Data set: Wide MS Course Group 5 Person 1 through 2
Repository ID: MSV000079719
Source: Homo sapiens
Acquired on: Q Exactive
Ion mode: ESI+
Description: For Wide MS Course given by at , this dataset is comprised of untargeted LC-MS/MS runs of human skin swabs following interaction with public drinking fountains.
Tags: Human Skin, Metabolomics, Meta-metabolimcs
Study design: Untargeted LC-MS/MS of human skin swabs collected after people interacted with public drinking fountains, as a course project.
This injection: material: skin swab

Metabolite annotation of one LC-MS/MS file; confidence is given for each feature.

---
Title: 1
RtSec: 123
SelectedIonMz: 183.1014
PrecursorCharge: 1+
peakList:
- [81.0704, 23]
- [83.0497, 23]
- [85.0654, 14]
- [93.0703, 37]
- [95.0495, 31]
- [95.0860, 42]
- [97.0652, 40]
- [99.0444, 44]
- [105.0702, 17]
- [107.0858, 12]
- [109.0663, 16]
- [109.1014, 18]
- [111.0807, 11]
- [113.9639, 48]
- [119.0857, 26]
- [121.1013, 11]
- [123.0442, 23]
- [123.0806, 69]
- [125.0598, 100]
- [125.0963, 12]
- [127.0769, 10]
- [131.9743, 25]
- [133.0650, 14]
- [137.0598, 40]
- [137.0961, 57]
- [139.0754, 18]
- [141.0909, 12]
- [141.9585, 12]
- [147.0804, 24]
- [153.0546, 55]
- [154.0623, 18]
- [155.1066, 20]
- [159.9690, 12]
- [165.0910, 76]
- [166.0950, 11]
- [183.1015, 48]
Composition C10H15O3+; not identified further. Estimated probability 0.99.
Peak assignments: 81.0704 C6H9+; 83.0497 C5H7O+; 85.0654 C5H9O+ (C5H6O2 lost); 93.0703 C7H9+ (C3H6O3 lost); 95.0495 C6H7O+ (C4H8O2 lost); 95.0860 C7H11+ (C3H4O3 lost); 97.0652 C6H9O+ (C4H6O2 lost); 99.0444 C5H7O2+ (C5H8O lost); 105.0702 C8H9+ (C2H6O3 lost); 107.0858 C8H11+ (C2H4O3 lost); 109.1014 C8H13+ (C2H2O3 lost); 111.0807 C7H11O+ (C3H4O2 lost); 119.0857 C9H11+ (CH2O2 + H2O lost); 121.1013 C9H13+ (CH2O3 lost); 123.0442 C7H7O2+ (C3H8O lost); 125.0598 C7H9O2+ (C3H6O lost); 133.0650 C9H9O+ (CH6O2 lost); 137.0598 C8H9O2+ (C2H6O lost); 137.0961 C9H13O+ (CH2O2 lost); 139.0754 C8H11O2+ (C2H4O lost); 141.0909 C8H13O2+ (C2H2O lost); 147.0804 C10H11O+ (2 H2O lost); 153.0546 C8H9O3+ (C2H6 lost); 154.0623 C8H10O3+•; 155.1066 C9H15O2+ (CO lost); 165.0910 C10H13O2+ (H2O lost); 183.1015 C10H15O3+ precursor

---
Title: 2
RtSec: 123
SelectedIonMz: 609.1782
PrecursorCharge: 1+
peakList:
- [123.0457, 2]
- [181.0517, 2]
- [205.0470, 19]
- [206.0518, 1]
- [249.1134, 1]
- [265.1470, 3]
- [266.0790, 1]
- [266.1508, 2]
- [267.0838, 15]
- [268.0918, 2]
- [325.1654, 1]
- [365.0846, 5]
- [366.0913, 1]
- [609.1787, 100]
Ion C26H34NaO15+, likely [M+Na]+ of C26H34O15; structure open. Estimated probability 0.99.
Peak assignments: 205.0470 C9H10NaO4+; 249.1134 C14H17O4+; 266.1508 C15H22O4+•; 267.0838 C11H16NaO6+; 325.1654 C17H25O6+; 365.0846 C15H18NaO9+; 609.1787 C26H34NaO15+ precursor
Candidates for C26H34O15 [M+Na]+, with the chance of each: COc1cc(C(=O)OCC2OC(OC(CO)C(O)c3cc(OC)c(O)c(OC)c3)C(O)C(O)C2O)cc(OC)c1O 31%; COc1cc(C(=O)OCC2OC(Oc3c(OC)cc(C(O)C(O)CO)cc3OC)C(O)C(O)C2O)cc(OC)c1O (in silico) 11%; none of these 58%

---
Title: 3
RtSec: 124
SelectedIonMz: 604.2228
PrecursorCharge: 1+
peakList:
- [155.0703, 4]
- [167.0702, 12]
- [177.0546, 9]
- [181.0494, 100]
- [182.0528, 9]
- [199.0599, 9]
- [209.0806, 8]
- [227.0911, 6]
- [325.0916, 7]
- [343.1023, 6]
Ion C26H38NO15+, likely [M+NH4]+ of C26H34O15; structure open. Estimated probability 1.00.
Peak assignments: 155.0703 C8H11O3+; 167.0702 C9H11O3+; 177.0546 C10H9O3+; 181.0494 C9H9O4+; 199.0599 C9H11O5+; 209.0806 C11H13O4+; 227.0911 C11H15O5+; 325.0916 C15H17O8+; 343.1023 C15H19O9+
Candidates for C26H34O15 [M+NH4]+, with the chance of each: COc1cc(C(=O)OCC2OC(OC(CO)C(O)c3cc(OC)c(O)c(OC)c3)C(O)C(O)C2O)cc(OC)c1O 45%; COc1cc(C(=O)OCC2OC(Oc3c(OC)cc(C(O)C(O)CO)cc3OC)C(O)C(O)C2O)cc(OC)c1O (in silico) 10%; none of these 45%

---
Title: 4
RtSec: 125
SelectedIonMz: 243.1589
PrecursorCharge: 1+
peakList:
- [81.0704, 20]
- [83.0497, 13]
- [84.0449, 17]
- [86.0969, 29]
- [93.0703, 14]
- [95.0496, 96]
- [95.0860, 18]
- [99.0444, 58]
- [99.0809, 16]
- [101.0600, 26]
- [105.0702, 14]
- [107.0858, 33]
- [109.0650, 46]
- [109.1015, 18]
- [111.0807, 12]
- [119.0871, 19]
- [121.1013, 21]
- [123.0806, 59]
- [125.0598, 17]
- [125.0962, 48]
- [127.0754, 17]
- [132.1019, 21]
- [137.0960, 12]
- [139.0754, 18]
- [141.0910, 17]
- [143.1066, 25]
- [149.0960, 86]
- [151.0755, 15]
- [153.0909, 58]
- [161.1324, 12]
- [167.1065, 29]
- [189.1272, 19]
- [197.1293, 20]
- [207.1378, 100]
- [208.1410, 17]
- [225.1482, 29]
Level 4: C13H23O4+.
Peak assignments: 81.0704 C6H9+; 83.0497 C5H7O+; 93.0703 C7H9+; 95.0496 C6H7O+; 95.0860 C7H11+; 99.0444 C5H7O2+; 99.0809 C6H11O+; 101.0600 C5H9O2+; 105.0702 C8H9+; 107.0858 C8H11+; 109.0650 C7H9O+; 109.1015 C8H13+; 111.0807 C7H11O+; 121.1013 C9H13+; 125.0598 C7H9O2+; 127.0754 C7H11O2+; 137.0960 C9H13O+; 139.0754 C8H11O2+; 141.0910 C8H13O2+; 143.1066 C8H15O2+; 149.0960 C10H13O+ (C3H10O3 lost); 153.0909 C9H13O2+ (C4H10O2 lost); 161.1324 C12H17+ (CH6O4 lost); 167.1065 C10H15O2+ (C3H8O2 lost); 189.1272 C13H17O+ (3 H2O lost); 207.1378 C13H19O2+ (2 H2O lost); 225.1482 C13H21O3+ (H2O lost)

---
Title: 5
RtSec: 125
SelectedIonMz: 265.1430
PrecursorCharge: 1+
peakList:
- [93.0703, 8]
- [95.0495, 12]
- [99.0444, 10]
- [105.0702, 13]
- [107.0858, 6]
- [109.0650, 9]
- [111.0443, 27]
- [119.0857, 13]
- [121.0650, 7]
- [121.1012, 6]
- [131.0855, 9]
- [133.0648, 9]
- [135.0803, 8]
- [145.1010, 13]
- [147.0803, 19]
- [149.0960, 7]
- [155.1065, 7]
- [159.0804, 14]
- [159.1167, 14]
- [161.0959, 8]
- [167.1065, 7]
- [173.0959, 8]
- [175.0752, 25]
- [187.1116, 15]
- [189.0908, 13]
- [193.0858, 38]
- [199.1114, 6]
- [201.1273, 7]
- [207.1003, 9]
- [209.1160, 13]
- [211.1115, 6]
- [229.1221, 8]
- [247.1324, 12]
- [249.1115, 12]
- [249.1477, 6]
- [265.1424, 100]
Composition C15H21O4+; not identified further. Estimated probability 1.00.
Peak assignments: 93.0703 C7H9+; 95.0495 C6H7O+; 99.0444 C5H7O2+; 105.0702 C8H9+; 107.0858 C8H11+; 109.0650 C7H9O+; 111.0443 C6H7O2+; 119.0857 C9H11+; 121.0650 C8H9O+; 121.1012 C9H13+; 131.0855 C10H11+; 133.0648 C9H9O+; 135.0803 C9H11O+; 145.1010 C11H13+; 147.0803 C10H11O+; 149.0960 C10H13O+; 155.1065 C9H15O2+; 159.0804 C11H11O+; 159.1167 C12H15+; 161.0959 C11H13O+; 167.1065 C10H15O2+ (C5H6O2 lost); 173.0959 C12H13O+ (C3H8O3 lost); 175.0752 C11H11O2+ (C4H10O2 lost); 187.1116 C13H15O+ (C2H6O3 lost); 189.0908 C12H13O2+ (C3H8O2 lost); 193.0858 C11H13O3+ (C4H8O lost); 199.1114 C14H15O+ (CH6O3 lost); 201.1273 C14H17O+ (CH2O2 + H2O lost); 211.1115 C15H15O+ (3 H2O lost); 229.1221 C15H17O2+ (2 H2O lost); 247.1324 C15H19O3+ (H2O lost); 249.1115 C14H17O4+ (CH4 lost); 265.1424 C15H21O4+ precursor

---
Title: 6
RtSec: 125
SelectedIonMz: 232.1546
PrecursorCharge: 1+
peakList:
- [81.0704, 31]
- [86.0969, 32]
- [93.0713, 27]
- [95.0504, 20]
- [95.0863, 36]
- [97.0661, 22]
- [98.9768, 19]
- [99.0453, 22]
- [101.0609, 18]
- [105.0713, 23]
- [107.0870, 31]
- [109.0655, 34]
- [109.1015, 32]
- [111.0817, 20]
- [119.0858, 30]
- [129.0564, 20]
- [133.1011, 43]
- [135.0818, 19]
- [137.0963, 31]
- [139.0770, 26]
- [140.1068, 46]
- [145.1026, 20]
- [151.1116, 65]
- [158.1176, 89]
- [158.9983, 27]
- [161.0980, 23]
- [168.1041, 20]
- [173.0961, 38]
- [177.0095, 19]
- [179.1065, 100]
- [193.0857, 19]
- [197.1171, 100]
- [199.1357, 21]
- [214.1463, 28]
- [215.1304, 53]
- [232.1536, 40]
Composition C11H22NO4+; not identified further. Estimated probability 0.98.
Peak assignments: 81.0704 C6H9+; 95.0863 C7H11+; 109.0655 C7H9O+; 109.1015 C8H13+; 119.0858 C9H11+; 133.1011 C10H13+ (CH9NO4 lost); 137.0963 C9H13O+ (C2H9NO3 lost); 151.1116 C10H15O+ (CH7NO3 lost); 158.1176 C8H16NO2+ (C3H6O2 lost); 179.1065 C11H15O2+ (2 H2O + NH3 lost); 197.1171 C11H17O3+ (H2O + NH3 lost); 232.1536 C11H22NO4+ precursor

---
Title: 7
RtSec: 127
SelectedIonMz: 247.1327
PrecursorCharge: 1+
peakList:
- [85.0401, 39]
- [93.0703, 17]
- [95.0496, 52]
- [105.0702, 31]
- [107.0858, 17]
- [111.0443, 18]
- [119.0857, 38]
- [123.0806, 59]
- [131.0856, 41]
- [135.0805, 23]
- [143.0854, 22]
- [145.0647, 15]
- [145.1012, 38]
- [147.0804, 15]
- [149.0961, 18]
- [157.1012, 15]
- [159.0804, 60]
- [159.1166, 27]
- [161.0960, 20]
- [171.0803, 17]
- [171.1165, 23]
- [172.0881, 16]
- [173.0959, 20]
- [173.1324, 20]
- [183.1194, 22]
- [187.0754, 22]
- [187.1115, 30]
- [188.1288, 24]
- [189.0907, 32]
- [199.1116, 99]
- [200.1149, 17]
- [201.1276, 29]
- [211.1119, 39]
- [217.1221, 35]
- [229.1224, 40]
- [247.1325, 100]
Composition C15H19O3+; not identified further. Estimated probability 1.00.
Peak assignments: 93.0703 C7H9+; 95.0496 C6H7O+; 105.0702 C8H9+; 107.0858 C8H11+; 111.0443 C6H7O2+; 119.0857 C9H11+; 131.0856 C10H11+; 135.0805 C9H11O+; 143.0854 C11H11+; 145.0647 C10H9O+; 145.1012 C11H13+; 147.0804 C10H11O+; 149.0961 C10H13O+ (C5H6O2 lost); 157.1012 C12H13+ (C3H6O3 lost); 159.0804 C11H11O+ (C4H8O2 lost); 159.1166 C12H15+ (C3H4O3 lost); 161.0960 C11H13O+ (C4H6O2 lost); 171.0803 C12H11O+ (C3H8O2 lost); 171.1165 C13H15+ (C2H4O3 lost); 172.0881 C12H12O+•; 173.0959 C12H13O+ (C3H6O2 lost); 173.1324 C13H17+ (C2H2O3 lost); 187.0754 C12H11O2+ (C3H8O lost); 187.1115 C13H15O+ (C2H4O2 lost); 189.0907 C12H13O2+ (C3H6O lost); 199.1116 C14H15O+ (CH4O2 lost); 201.1276 C14H17O+ (CH2O2 lost); 211.1119 C15H15O+ (2 H2O lost); 217.1221 C14H17O2+ (CH2O lost); 229.1224 C15H17O2+ (H2O lost); 247.1325 C15H19O3+ precursor

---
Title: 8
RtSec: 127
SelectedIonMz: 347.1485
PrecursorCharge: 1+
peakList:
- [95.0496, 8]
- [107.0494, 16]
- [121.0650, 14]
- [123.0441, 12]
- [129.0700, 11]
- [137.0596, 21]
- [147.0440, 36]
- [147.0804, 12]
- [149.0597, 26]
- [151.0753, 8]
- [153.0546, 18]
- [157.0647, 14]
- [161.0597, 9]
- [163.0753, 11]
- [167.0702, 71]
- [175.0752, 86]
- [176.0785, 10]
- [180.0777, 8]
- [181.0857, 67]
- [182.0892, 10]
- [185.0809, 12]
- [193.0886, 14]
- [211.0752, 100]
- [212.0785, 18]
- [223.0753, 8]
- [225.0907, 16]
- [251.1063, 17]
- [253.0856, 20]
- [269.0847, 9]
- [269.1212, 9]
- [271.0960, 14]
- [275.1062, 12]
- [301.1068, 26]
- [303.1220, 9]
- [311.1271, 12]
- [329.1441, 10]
Ion C19H23O6+, likely [M+H]+ of C19H22O6; structure open. Estimated probability 0.91.
Peak assignments: 95.0496 C6H7O+; 107.0494 C7H7O+; 121.0650 C8H9O+; 123.0441 C7H7O2+; 129.0700 C10H9+; 137.0596 C8H9O2+; 147.0440 C9H7O2+; 147.0804 C10H11O+; 149.0597 C9H9O2+; 151.0753 C9H11O2+; 153.0546 C8H9O3+; 157.0647 C11H9O+; 161.0597 C10H9O2+; 163.0753 C10H11O2+; 167.0702 C9H11O3+; 175.0752 C11H11O2+; 181.0857 C10H13O3+; 185.0809 C9H13O4+; 211.0752 C14H11O2+; 225.0907 C15H13O2+; 251.1063 C17H15O2+ (C2H8O4 lost); 253.0856 C16H13O3+ (C3H10O3 lost); 271.0960 C16H15O4+ (C3H8O2 lost); 275.1062 C19H15O2+ (H8O4 lost); 301.1068 C17H17O5+ (C2H6O lost); 303.1220 C17H19O5+ (C2H4O lost); 311.1271 C19H19O4+ (2 H2O lost)

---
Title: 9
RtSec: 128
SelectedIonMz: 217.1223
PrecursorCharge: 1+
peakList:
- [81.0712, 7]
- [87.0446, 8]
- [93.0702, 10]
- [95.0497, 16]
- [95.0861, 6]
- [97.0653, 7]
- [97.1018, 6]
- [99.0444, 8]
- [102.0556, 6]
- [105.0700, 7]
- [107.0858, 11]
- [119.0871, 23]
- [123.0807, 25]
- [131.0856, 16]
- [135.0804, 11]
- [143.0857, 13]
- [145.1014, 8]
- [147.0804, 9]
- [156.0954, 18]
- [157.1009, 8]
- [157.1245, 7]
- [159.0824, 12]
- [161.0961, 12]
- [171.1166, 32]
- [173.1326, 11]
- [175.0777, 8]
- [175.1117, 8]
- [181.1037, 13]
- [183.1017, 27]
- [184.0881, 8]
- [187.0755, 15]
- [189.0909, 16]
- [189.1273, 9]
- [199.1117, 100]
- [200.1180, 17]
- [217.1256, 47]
Composition C14H17O2+; not identified further. Estimated probability 0.99.
Peak assignments: 87.0446 C4H7O2+; 93.0702 C7H9+; 95.0497 C6H7O+; 95.0861 C7H11+; 97.0653 C6H9O+; 97.1018 C7H13+; 99.0444 C5H7O2+; 105.0700 C8H9+; 107.0858 C8H11+; 131.0856 C10H11+ (C4H6O2 lost); 135.0804 C9H11O+ (C5H6O lost); 143.0857 C11H11+ (C3H6O2 lost); 145.1014 C11H13+ (C3H4O2 lost); 147.0804 C10H11O+ (C4H6O lost); 161.0961 C11H13O+ (C3H4O lost); 171.1166 C13H15+ (CH2O2 lost); 173.1326 C13H17+ (CO2 lost); 175.1117 C12H15O+ (C2H2O lost); 187.0755 C12H11O2+ (C2H6 lost); 189.0909 C12H13O2+ (C2H4 lost); 189.1273 C13H17O+ (CO lost); 199.1117 C14H15O+ (H2O lost)

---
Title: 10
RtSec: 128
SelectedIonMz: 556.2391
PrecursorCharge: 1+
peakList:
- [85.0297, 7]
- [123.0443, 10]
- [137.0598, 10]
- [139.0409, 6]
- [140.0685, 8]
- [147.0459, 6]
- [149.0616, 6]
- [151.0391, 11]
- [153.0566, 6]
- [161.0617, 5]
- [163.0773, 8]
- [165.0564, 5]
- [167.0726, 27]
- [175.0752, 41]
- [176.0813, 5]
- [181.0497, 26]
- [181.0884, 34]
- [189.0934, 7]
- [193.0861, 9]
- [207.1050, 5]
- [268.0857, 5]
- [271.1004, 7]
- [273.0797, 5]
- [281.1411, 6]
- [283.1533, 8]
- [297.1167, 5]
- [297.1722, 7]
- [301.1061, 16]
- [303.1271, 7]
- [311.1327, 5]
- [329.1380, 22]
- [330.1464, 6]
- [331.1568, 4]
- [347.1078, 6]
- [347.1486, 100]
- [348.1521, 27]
Composition C26H38NO12+; not identified further. Class: 2-arylbenzofuran flavonoids. Estimated probability 1.00.
Peak assignments: 123.0443 C7H7O2+; 137.0598 C8H9O2+; 151.0391 C8H7O3+; 167.0726 C12H9N+•; 175.0752 C11H11O2+; 181.0497 C9H9O4+; 181.0884 C13H11N+•; 193.0861 C11H13O3+; 283.1533 C15H23O5+; 301.1061 C17H17O5+; 311.1327 C12H23O9+; 329.1380 C19H21O5+; 347.1486 C19H23O6+

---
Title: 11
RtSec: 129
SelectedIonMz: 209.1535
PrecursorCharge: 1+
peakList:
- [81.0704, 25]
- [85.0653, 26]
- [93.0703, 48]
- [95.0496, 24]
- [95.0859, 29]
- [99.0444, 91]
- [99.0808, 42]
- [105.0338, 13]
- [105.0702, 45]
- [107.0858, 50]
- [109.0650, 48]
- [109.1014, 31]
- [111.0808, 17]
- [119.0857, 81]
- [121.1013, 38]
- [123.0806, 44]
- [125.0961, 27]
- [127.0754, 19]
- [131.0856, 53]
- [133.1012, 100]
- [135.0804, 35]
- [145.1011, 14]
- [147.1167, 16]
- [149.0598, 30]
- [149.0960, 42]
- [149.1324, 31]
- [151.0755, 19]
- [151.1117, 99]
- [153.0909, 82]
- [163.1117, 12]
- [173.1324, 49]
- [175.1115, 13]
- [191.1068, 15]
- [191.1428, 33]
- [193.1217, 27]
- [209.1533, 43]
Composition C13H21O2+; not identified further. Estimated probability 1.00.
Peak assignments: 81.0704 C6H9+; 85.0653 C5H9O+; 93.0703 C7H9+; 95.0496 C6H7O+; 95.0859 C7H11+; 99.0444 C5H7O2+; 99.0808 C6H11O+; 105.0338 C7H5O+; 105.0702 C8H9+; 107.0858 C8H11+; 109.0650 C7H9O+; 109.1014 C8H13+; 111.0808 C7H11O+ (C6H10O lost); 119.0857 C9H11+ (C4H10O2 lost); 121.1013 C9H13+ (C4H8O2 lost); 127.0754 C7H11O2+ (C6H10 lost); 131.0856 C10H11+ (C3H10O2 lost); 133.1012 C10H13+ (C3H8O2 lost); 135.0804 C9H11O+ (C4H10O lost); 145.1011 C11H13+ (C2H8O2 lost); 147.1167 C11H15+ (C2H6O2 lost); 149.0960 C10H13O+ (C3H8O lost); 149.1324 C11H17+ (C2H4O2 lost); 151.0755 C9H11O2+ (C4H10 lost); 151.1117 C10H15O+ (C3H6O lost); 153.0909 C9H13O2+ (C4H8 lost); 163.1117 C11H15O+ (C2H6O lost); 173.1324 C13H17+ (2 H2O lost); 175.1115 C12H15O+ (CH6O lost); 191.1428 C13H19O+ (H2O lost); 193.1217 C12H17O2+ (CH4 lost); 209.1533 C13H21O2+ precursor

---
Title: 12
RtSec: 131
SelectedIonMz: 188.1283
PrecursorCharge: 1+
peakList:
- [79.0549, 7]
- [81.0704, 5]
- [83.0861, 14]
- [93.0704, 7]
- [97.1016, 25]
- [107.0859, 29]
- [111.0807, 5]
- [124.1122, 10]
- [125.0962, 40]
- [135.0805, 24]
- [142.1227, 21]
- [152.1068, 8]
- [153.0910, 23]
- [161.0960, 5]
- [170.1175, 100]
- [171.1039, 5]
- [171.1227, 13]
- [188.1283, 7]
Level 3: related to the [M+H]+ ion of Azelaic acid, O=C(O)CCCCCCCC(=O)O, with +HN -O (-0.9840 Da). 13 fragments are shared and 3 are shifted. Ion C9H18NO3+, neutral C9H17NO3. The formula is firmer than the structure.
Peak assignments: 79.0549 C6H7+; 81.0704 C6H9+; 83.0861 C6H11+; 93.0704 C7H9+ (C2H9NO3 lost); 97.1016 C7H13+ (C2H5NO3 lost); 107.0859 C8H11+ (CH7NO3 lost); 124.1122 C8H14N+ (CH2O2 + H2O lost); 135.0805 C9H11O+ (2 H2O + NH3 lost); 142.1227 C8H16NO+ (CH2O2 lost); 152.1068 C9H14NO+ (2 H2O lost); 153.0910 C9H13O2+ (H2O + NH3 lost); 170.1175 C9H16NO2+ (H2O lost); 188.1283 C9H18NO3+ precursor

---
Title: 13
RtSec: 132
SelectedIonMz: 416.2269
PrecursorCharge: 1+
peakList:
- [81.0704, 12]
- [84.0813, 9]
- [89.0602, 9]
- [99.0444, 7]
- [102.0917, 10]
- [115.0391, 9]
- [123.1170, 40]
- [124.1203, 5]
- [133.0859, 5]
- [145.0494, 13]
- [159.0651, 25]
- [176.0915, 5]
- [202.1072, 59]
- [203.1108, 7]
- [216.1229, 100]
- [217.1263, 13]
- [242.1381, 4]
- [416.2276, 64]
Ion C20H34NO8+, likely [M+H]+ of C20H33NO8; structure open. Estimated probability 0.96.
Peak assignments: 81.0704 C6H9+; 84.0813 C5H10N+; 89.0602 C4H9O2+; 99.0444 C5H7O2+; 102.0917 C5H12NO+; 115.0391 C5H7O3+; 123.1170 C9H15+; 133.0859 C6H13O3+; 145.0494 C6H9O4+; 159.0651 C7H11O4+; 176.0915 C7H14NO4+; 202.1072 C9H16NO4+; 216.1229 C10H18NO4+; 242.1381 C12H20NO4+; 416.2276 C20H34NO8+ precursor

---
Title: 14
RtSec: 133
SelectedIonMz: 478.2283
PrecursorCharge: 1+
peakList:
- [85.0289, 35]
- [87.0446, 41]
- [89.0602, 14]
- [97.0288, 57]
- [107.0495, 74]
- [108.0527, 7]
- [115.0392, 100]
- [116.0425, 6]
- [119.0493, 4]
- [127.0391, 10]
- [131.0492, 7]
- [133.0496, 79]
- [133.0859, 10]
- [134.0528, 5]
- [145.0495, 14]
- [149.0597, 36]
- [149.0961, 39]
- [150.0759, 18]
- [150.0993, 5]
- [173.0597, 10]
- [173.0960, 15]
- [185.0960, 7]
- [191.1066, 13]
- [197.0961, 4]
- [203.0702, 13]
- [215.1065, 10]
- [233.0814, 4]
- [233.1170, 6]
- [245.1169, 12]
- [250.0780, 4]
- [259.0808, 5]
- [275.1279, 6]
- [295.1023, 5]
Level 2: C21H32O11 | [M+NH4]+ | CC(CCc1ccc(O)cc1)OC1OC(COC2OCC(O)(CO)C2O)C(O)C(O)C1O Regioisomers cannot be ruled out by MS2.
Peak assignments: 85.0289 C4H5O2+; 87.0446 C4H7O2+; 97.0288 C5H5O2+; 107.0495 C7H7O+; 115.0392 C5H7O3+; 127.0391 C6H7O3+; 131.0492 C9H7O+; 133.0496 C5H9O4+; 145.0495 C6H9O4+; 149.0597 C9H9O2+; 149.0961 C10H13O+; 150.0759 C5H12NO4+; 173.0597 C11H9O2+; 173.0960 C12H13O+; 185.0960 C13H13O+; 191.1066 C12H15O2+; 197.0961 C14H13O+; 203.0702 C12H11O3+; 215.1065 C14H15O2+; 233.0814 C13H13O4+; 233.1170 C14H17O3+; 245.1169 C15H17O3+; 259.0808 C11H15O7+; 295.1023 C11H19O9+

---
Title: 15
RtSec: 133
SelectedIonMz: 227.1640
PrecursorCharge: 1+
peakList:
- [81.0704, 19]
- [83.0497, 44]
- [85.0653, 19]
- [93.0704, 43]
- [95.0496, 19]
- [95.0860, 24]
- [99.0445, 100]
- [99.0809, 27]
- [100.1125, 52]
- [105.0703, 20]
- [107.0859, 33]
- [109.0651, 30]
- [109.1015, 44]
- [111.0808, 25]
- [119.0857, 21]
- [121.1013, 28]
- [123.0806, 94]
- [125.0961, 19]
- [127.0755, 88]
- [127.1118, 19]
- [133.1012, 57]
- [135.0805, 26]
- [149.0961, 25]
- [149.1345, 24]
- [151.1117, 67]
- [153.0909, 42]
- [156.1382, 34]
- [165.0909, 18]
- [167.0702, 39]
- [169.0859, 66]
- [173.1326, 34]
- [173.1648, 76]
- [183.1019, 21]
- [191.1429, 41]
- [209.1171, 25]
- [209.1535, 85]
Ion C13H23O3+, likely [M+H]+ of C13H22O3; structure open. Estimated probability 0.99.
Peak assignments: 81.0704 C6H9+; 83.0497 C5H7O+; 85.0653 C5H9O+; 93.0704 C7H9+; 95.0496 C6H7O+; 95.0860 C7H11+; 99.0445 C5H7O2+; 99.0809 C6H11O+; 105.0703 C8H9+; 107.0859 C8H11+; 109.0651 C7H9O+; 109.1015 C8H13+; 111.0808 C7H11O+; 119.0857 C9H11+; 121.1013 C9H13+; 127.0755 C7H11O2+; 127.1118 C8H15O+; 133.1012 C10H13+ (C3H10O3 lost); 149.0961 C10H13O+ (C3H10O2 lost); 151.1117 C10H15O+ (C3H8O2 lost); 153.0909 C9H13O2+ (C4H10O lost); 165.0909 C10H13O2+ (C3H10O lost); 169.0859 C9H13O3+ (C4H10 lost); 173.1326 C13H17+ (3 H2O lost); 183.1019 C10H15O3+ (C3H8 lost); 191.1429 C13H19O+ (2 H2O lost); 209.1535 C13H21O2+ (H2O lost)

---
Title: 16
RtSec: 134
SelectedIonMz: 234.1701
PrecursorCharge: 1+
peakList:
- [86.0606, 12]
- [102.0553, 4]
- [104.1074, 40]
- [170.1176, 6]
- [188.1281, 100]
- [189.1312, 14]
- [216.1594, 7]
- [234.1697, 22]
Composition C11H24NO4+; not identified further. Class: Organooxygen compounds. Estimated probability 1.00.
Peak assignments: 86.0606 C4H8NO+; 102.0553 C4H8NO2+; 104.1074 C5H14NO+; 170.1176 C9H16NO2+ (C2H8O2 lost); 188.1281 C9H18NO3+ (C2H6O lost); 216.1594 C11H22NO3+ (H2O lost); 234.1697 C11H24NO4+ precursor

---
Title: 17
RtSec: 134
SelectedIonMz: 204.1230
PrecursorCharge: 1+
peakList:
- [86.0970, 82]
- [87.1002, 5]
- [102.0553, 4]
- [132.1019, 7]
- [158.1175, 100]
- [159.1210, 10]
Composition C9H18NO4+; not identified further. Estimated probability 1.00.
Peak assignments: 86.0970 C5H12N+; 102.0553 C4H8NO2+; 132.1019 C6H14NO2+ (C3H4O2 lost); 158.1175 C8H16NO2+ (CH2O2 lost)

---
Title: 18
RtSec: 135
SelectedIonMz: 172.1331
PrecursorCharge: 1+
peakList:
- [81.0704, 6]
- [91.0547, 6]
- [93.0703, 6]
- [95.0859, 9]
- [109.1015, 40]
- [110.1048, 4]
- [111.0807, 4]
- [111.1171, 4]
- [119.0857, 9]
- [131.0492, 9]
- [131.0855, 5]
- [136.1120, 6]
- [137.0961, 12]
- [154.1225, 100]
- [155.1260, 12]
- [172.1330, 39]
Composition C9H18NO2+; not identified further. Estimated probability 1.00.
Peak assignments: 81.0704 C6H9+ (C3H9NO2 lost); 91.0547 C7H7+ (C2H11NO2 lost); 93.0703 C7H9+ (C2H9NO2 lost); 95.0859 C7H11+ (C2H7NO2 lost); 109.1015 C8H13+ (CH5NO2 lost); 111.0807 C7H11O+ (C2H7NO lost); 111.1171 C8H15+ (CH3NO2 lost); 119.0857 C9H11+ (2 H2O + NH3 lost); 136.1120 C9H14N+ (2 H2O lost); 137.0961 C9H13O+ (H2O + NH3 lost); 154.1225 C9H16NO+ (H2O lost); 172.1330 C9H18NO2+ precursor
